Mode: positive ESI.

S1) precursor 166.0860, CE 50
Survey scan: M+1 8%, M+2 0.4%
79.0543 [26] = C6H7+ loss of C3H5NO2
91.0543 [10] = C7H7+ loss of C2H5NO2
93.0698 [25] = C7H9+ loss of C2H3NO2
103.0541 [148] = C8H7+ loss of CH5NO2
107.0490 [32] = C7H7O+ loss of C2H5NO
120.0806 [1000] = C8H10N+ loss of CH2O2
131.0494 [33] = C9H7O+ loss of H2O + NH3
140.8240 [10]
166.0859 [20] = C9H12NO2+ precursor
Interpretation: Neutral formula C9H11NO2 ([M+H]+); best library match Phenylalanine, SMILES NC(Cc1ccccc1)C(=O)O. Compound class: Carboxylic acids and derivatives. Retention time: 18.9 min.

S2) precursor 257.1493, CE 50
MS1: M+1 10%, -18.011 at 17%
70.0651 [225] = C4H8N+
98.0598 [552] = C5H8NO+
98.0964 [1000] = C6H12N+
126.0552 [68] = C6H8NO2+
134.0619 [63]
Interpretation: Ion C12H21N2O4+, likely [M+H]+ of C12H20N2O4; structure open. Likely class: Carboxylic acids and derivatives. Retention time: 18.9 min.
Structure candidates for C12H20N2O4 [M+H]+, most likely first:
  CCC(C)C(NC(=O)CN1CCCC1=O)C(=O)O (0.10)
  CC(C)CC(NC(=O)C1CCCN1C=O)C(=O)O (in silico) (0.06)
  CCC(C)C(NC(=O)C1CCCN1C=O)C(=O)O (in silico) (0.05)
  CC(C)CC(NC(=O)CN1CCCC1=O)C(=O)O (0.03)
  not listed (0.76)

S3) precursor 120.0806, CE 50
42.0336 [27] = C2H4N+ loss of C6H6
56.0494 [209] = C3H6N+ loss of C5H4
57.0333 [13]
74.0599 [228]
77.0384 [27] = C6H5+ loss of C2H5N
84.0442 [11]
91.0541 [43] = C7H7+ loss of CH3N
93.0698 [85] = C7H9+ loss of HCN
102.0549 [37]
103.0541 [531] = C8H7+ loss of NH3
105.0445 [14]
120.0806 [1000] = C8H10N+ precursor
Interpretation: Ion formula C8H10N+; adduct and structure open. Possibly formed in the source. Retention time: 18.9 min.

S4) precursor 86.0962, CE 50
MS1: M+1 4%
41.0385 [146] = C3H5+ loss of C2H7N
42.0337 [29] = C2H4N+ loss of C3H8
43.0542 [152] = C3H7+ loss of C2H5N
44.0494 [442] = C2H6N+ loss of C3H6
57.0572 [28]
58.0650 [22] = C3H8N+ loss of C2H4
68.0496 [10]
69.0334 [14]
69.0698 [162] = C5H9+ loss of NH3
86.0963 [1000] = C5H12N+ precursor
Interpretation: Ion formula C5H12N+; adduct and structure open. Possibly formed in the source. Retention time: 18.9 min.

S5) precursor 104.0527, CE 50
56.0494 [1000] = C3H6N+ loss of CH4S
57.0335 [58]
58.0651 [93] = C3H8N+ loss of CH2S
61.0105 [682] = C2H5S+ loss of C2H5N
74.0598 [43]
87.0442 [63]
Interpretation: Ion formula C4H10NS+; adduct and structure open. Possibly formed in the source. Retention time: 18.9 min.

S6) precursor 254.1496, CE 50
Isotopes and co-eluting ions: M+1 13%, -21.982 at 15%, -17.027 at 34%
56.0411 [276]
58.9051 [273]
70.0652 [926] = C4H8N+
125.0710 [887] = C6H9N2O+
195.1129 [727] = C10H15N2O2+ loss of C2H5NO
209.1288 [1000] = C11H17N2O2+ loss of CH3NO
Interpretation: Best ion formula, uncertain: C12H20N3O3+. Retention time: 18.9 min.

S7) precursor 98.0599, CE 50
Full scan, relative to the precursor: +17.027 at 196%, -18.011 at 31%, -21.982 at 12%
52.9342 [171]
55.0542 [189] = C4H7+ loss of HNCO
70.0650 [1000] = C4H8N+ loss of CO
98.0602 [745] = C5H8NO+ precursor
Interpretation: Ion formula C5H8NO+; adduct and structure open. Retention time: 18.9 min.

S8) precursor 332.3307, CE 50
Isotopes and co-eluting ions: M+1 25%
57.0698 [15]
58.0650 [382] = C3H8N+
91.0541 [1000] = C7H7+
240.2686 [263] = C16H34N+ loss of C7H8
332.3308 [452] = C23H42N+ precursor
Interpretation: [M]+ of C23H42N: Benzyl-dimethyl-tetradecylammonium, CCCCCCCCCCCCCC[N+](C)(C)Cc1ccccc1, or an isomer much like it. Likely class: Benzene and substituted derivatives. Retention time: 18.9 min.
Structure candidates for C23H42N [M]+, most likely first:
  Benzyl-dimethyl-tetradecylammonium, CCCCCCCCCCCCCC[N+](C)(C)Cc1ccccc1 (0.97)
  not listed (0.03)

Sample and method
Species: Escherichia coli
Acquired on: Thermo Orbitrap Exploris 240
Dose: 4x MIC
Strain: clinical isolate
Material: culture supernatant
Time: 4 h
Data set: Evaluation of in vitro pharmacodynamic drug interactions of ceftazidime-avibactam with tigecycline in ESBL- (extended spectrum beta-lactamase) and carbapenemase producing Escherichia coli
